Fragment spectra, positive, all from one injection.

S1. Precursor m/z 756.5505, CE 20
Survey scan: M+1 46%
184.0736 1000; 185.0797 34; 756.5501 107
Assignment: Lipid: PC 34:3 (C42H78NO8P, [M+H]+). Sum composition; the individual chains are not resolved. Retention 4.1 min.
Peak assignments: 184.0736 C5H15NO4P+; 756.5501 precursor

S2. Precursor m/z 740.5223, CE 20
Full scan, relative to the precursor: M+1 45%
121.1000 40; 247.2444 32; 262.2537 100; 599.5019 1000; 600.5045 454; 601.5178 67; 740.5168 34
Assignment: phosphatidylethanolamine; PE 36:4; C41H74NO8P; [M+H]+. Retention 4.1 min.
Peak assignments: 262.2537 C18H32N+; 599.5019 C39H67O4+; 601.5178 C39H69O4+; 740.5168 precursor

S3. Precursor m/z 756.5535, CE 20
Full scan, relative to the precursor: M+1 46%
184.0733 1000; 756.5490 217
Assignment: Lipid: PC 34:3 (C42H78NO8P, [M+H]+). Retention 4.1 min.
Peak assignments: 184.0733 C5H15NO4P+; 756.5490 precursor

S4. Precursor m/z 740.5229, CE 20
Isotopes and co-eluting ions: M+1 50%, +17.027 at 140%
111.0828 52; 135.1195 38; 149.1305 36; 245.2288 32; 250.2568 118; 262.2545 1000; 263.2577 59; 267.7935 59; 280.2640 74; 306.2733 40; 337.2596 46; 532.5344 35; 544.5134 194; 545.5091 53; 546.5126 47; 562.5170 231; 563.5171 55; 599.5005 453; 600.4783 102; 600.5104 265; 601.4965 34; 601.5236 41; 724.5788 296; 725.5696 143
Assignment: Lipid: PE 36:4 (C41H74NO8P, [M+H]+). Retention 4.1 min.
Peak assignments: 262.2545 C18H32N+; 280.2640 C18H34NO+; 562.5170 C36H68NO3+; 599.5005 C39H67O4+; 600.4783 C34H67NO5P+; 600.5104 C35H71NO4P+

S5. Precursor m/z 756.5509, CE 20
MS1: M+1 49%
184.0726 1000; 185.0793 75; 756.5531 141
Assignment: phosphatidylcholine; PC 34:3; C42H78NO8P; [M+H]+. Sum composition; the individual chains are not resolved. Retention 4.1 min.
Peak assignments: 184.0726 C5H15NO4P+; 756.5531 precursor

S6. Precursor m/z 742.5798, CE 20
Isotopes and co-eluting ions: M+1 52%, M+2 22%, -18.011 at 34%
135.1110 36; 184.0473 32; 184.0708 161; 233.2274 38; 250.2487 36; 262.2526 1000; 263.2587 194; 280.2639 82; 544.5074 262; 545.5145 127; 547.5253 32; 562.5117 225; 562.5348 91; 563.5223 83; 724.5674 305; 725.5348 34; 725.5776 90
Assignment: Ion C42H80NO9+, likely [M+H]+ of C42H79NO9; structure open. Class: Sphingolipids. (p = 0.96). Retention 4.1 min.
Peak assignments: 262.2526 C18H32N+; 280.2639 C18H34NO+; 544.5074 C36H66NO2+; 545.5145 C33H69O5+; 562.5117 C40H66O+•; 562.5348 C40H68N+; 563.5223 C40H67O+; 724.5674 C42H78NO8+ (loss of H2O)

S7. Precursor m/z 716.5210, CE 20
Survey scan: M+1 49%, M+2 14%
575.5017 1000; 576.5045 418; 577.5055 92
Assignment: PE 34:2, C39H74NO8P, [M+H]+; phosphatidylethanolamine by its class-specific fragments. Sum composition; the individual chains are not resolved. Retention 4.2 min.
Peak assignments: 575.5017 C37H67O4+

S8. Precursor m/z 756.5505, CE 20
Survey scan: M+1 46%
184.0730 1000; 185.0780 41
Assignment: Level 3: PC 34:3 | C42H78NO8P | [M+H]+. Retention 4.2 min.
Peak assignments: 184.0730 C5H15NO4P+

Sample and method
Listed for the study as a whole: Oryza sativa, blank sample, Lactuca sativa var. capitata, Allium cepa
Mass spectrometer: Waters Xevo G2 Q-Tof
Sample: tissue: pericarp; organism: Ananas comosus
Project: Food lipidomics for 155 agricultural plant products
